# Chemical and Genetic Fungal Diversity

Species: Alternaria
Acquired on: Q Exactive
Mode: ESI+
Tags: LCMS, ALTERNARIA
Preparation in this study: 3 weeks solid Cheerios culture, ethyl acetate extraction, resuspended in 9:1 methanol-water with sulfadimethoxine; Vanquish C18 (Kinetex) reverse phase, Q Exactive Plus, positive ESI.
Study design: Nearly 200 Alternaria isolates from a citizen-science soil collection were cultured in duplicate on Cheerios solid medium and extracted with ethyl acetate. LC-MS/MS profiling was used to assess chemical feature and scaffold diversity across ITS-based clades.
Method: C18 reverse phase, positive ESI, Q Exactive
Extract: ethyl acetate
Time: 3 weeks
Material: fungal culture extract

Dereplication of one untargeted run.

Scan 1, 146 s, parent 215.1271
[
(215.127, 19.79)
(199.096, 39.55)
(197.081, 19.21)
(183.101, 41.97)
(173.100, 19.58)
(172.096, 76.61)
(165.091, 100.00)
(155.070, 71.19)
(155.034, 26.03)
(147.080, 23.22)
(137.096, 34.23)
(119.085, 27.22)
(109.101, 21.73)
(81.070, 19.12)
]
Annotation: Ion C11H19O4+, likely [M+H]+ of C11H18O4; structure open. (p = 0.92).
Peaks:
  m/z 81.070 C6H9+ loss of C5H10O4
  m/z 109.101 C8H13+ loss of C3H6O4
  m/z 119.085 C9H11+ loss of C2H8O4
  m/z 137.096 C9H13O+ loss of C2H6O3
  m/z 147.080 C10H11O+ loss of CH8O3
  m/z 155.070 C8H11O3+ loss of C3H8O
  m/z 165.091 C10H13O2+ loss of CH6O2
  m/z 183.101 C10H15O3+ loss of CH4O
  m/z 199.096 C10H15O4+ loss of CH4
  m/z 215.127 C11H19O4+ precursor

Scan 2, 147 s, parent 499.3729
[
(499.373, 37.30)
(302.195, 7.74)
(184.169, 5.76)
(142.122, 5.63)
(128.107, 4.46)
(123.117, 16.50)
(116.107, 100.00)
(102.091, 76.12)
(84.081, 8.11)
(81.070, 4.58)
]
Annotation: Ion C27H51N2O6+, likely [M+H]+ of C27H50N2O6; structure open. (p = 0.97).
Peaks:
  m/z 81.070 C6H9+
  m/z 84.081 C5H10N+
  m/z 102.091 C5H12NO+
  m/z 116.107 C6H14NO+
  m/z 123.117 C9H15+
  m/z 128.107 C7H14NO+
  m/z 142.122 C8H16NO+
  m/z 184.169 C11H22NO+
  m/z 302.195 C15H28NO5+ loss of C12H23NO
  m/z 499.373 C27H51N2O6+ precursor

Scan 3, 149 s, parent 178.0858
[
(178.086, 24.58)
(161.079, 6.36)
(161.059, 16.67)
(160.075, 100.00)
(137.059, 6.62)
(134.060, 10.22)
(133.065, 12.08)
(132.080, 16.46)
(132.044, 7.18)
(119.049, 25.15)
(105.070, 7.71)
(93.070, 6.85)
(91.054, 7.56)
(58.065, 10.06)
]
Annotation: Composition C10H12NO2+; not identified further. (p = 1.00).
Peaks:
  m/z 58.065 C3H8N+ loss of C7H4O2
  m/z 91.054 C7H7+ loss of C3H5NO2
  m/z 93.070 C7H9+ loss of C3H3NO2
  m/z 105.070 C8H9+ loss of C2H3NO2
  m/z 119.049 C8H7O+ loss of C2H5NO
  m/z 132.044 C8H6NO+ loss of C2H6O
  m/z 132.080 C9H10N+ loss of CH2O2
  m/z 133.065 C9H9O+ loss of CH3NO
  m/z 134.060 C8H8NO+ loss of C2H4O
  m/z 137.059 C8H9O2+ loss of C2H3N
  m/z 160.075 C10H10NO+ loss of H2O
  m/z 161.059 C10H9O2+ loss of NH3
  m/z 178.086 C10H12NO2+ precursor
Chance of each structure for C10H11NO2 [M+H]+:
  5-Hydroxytryptophol, OCCc1c[nH]c2ccc(O)cc12 0.11
  2-(1H-indol-3-yl)ethane-1,1-diol, OC(O)Cc1c[nH]c2ccccc12 0.04
  none of these 0.85

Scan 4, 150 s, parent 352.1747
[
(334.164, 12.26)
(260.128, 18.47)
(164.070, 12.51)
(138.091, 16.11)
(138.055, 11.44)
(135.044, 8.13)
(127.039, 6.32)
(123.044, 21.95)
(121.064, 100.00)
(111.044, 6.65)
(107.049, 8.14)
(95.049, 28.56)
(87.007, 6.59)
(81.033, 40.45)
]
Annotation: Ion C18H26NO6+, likely [M+H]+ of C18H25NO6; structure open. Likely class: Phenols. (p = 0.91).
Peaks:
  m/z 81.033 C5H5O+
  m/z 87.007 C3H3O3+
  m/z 95.049 C6H7O+
  m/z 107.049 C7H7O+
  m/z 111.044 C6H7O2+
  m/z 121.064 C8H9O+
  m/z 123.044 C7H7O2+
  m/z 127.039 C6H7O3+
  m/z 135.044 C8H7O2+
  m/z 138.055 C7H8NO2+
  m/z 138.091 C8H12NO+
  m/z 164.070 C9H10NO2+ loss of C9H16O4
  m/z 260.128 C15H18NO3+ loss of C3H8O3
  m/z 334.164 C18H24NO5+ loss of H2O
Chance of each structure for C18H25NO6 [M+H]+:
  CC(O)C(O)C(O)C(O)C=CC=CC(=O)NCCc1ccc(O)cc1 (in silico) 0.21
  none of these 0.79

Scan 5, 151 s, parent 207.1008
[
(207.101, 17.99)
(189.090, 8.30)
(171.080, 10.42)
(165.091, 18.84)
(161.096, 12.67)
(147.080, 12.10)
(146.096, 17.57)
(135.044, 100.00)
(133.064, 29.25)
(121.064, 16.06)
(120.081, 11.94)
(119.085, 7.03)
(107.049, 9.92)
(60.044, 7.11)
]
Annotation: Formula only (level 4): ion C12H15O3+; adduct uncertain.
Peaks:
  m/z 107.049 C7H7O+ loss of C5H8O2
  m/z 119.085 C9H11+ loss of C3H4O3
  m/z 121.064 C8H9O+ loss of C4H6O2
  m/z 133.064 C9H9O+ loss of C3H6O2
  m/z 135.044 C8H7O2+ loss of C4H8O
  m/z 147.080 C10H11O+ loss of C2H4O2
  m/z 161.096 C11H13O+ loss of CH2O2
  m/z 165.091 C10H13O2+ loss of C2H2O
  m/z 171.080 C12H11O+ loss of 2 H2O
  m/z 189.090 C12H13O2+ loss of H2O
  m/z 207.101 C12H15O3+ precursor
